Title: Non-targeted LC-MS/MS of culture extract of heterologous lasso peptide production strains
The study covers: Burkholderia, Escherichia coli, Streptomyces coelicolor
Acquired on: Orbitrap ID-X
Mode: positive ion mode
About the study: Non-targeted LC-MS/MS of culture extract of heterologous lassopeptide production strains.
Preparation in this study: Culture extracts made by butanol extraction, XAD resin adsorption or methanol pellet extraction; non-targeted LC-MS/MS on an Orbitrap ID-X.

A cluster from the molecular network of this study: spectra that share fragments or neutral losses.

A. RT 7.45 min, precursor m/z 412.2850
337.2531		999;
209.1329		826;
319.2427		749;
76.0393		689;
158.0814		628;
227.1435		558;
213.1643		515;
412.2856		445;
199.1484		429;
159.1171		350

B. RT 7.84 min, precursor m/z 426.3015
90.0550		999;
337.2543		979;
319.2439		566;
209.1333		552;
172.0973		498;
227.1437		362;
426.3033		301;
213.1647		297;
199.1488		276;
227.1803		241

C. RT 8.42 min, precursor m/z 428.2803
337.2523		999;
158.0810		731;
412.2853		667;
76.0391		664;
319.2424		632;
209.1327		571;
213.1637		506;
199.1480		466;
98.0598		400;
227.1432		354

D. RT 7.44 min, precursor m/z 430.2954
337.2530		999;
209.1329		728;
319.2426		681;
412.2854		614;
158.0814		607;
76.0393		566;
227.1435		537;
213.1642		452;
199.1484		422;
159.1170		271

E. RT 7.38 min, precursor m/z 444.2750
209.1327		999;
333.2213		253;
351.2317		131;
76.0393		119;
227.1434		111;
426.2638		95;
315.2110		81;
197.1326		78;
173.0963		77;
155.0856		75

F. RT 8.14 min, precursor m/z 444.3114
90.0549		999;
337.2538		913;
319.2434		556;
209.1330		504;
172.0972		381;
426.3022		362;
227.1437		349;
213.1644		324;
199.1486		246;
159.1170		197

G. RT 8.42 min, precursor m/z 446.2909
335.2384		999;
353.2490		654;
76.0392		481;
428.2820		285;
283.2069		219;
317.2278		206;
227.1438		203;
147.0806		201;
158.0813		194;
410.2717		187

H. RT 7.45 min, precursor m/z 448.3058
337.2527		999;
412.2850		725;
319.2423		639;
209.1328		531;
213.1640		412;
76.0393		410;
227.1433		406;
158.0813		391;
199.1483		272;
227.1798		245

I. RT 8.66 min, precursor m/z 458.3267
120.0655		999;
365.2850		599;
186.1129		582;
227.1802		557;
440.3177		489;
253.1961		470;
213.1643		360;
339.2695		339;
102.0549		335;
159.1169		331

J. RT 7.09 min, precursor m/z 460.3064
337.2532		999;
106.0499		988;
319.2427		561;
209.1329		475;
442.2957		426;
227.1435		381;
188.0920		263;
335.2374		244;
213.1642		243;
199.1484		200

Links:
F = D +CH2 (14.0160)
F = B +H2O (18.0099)
J = F +O (15.9950)
H = D +H2O (18.0104)
D = A +H2O (18.0105)
D = C +H2 (2.0151)
I = D +C2H4 (28.0312)
G = D +O (15.9955)
E = D +O -H2 (13.9796)

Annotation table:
F: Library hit: Ala-CA; C27H45NO6; [M+H-2H2O]+; CC(NC(=O)CCC(C)C1CCC2C3C(O)CC4CC(O)CCC4(C)C3CC(O)C12C)C(=O)O. The isomer Ala-aMCA (CC(NC(=O)CCC(C)C1CCC2C3C(O)C(O)C4CC(O)CCC4(C)C3CCC12C)C(=O)O) fits about as well.
D: Ion formula C26H40NO4+; adduct and structure open. Class: Steroids and steroid derivatives.
B: Assigned ions: 209.1333 C16H17+, 90.0550 C3H8NO2+. Likely formula C27H43NO5 ([M+H-2H2O]+, ion C27H40NO3+). Class: Steroids and steroid derivatives. Confidence 0.94.
J: Neutral formula C27H45NO7 ([M+H-2H2O]+); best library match Ser-CA, SMILES CC(CCC(=O)NC(CO)C(=O)O)C1CCC2C3C(O)CC4CC(O)CCC4(C)C3CC(O)C12C. Compound class: Lipids and lipid-like molecules / Steroids and steroid derivatives.
H: Peaks explained: 412.2850 C26H38NO3+, 337.2527 C24H33O+. Ion formula C26H42NO5+; adduct and structure open. Class: Steroids and steroid derivatives. Confidence 1.00.
A: Ion formula C26H38NO3+; adduct and structure open. Class: Steroids and steroid derivatives. Possibly formed in the source. Confidence 0.99.
C: Best ion formula, uncertain: C26H38NO4+. Confidence 0.76.
I: Ion formula C28H44NO4+; adduct and structure open. Class: Steroids and steroid derivatives.
G: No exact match. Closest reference: glycocholic acid, CC(CCC(=O)NCC(=O)O)C1CCC2C3C(O)CC4CC(O)CCC4(C)C3CC(O)C12C ([M+H-2H2O]+ 430.2952), shifted by +15.9949 (+O). Ion formula C26H40NO5+. The link is tentative.
E: Ion formula C26H38NO5+; adduct and structure open. Class: Steroids and steroid derivatives.
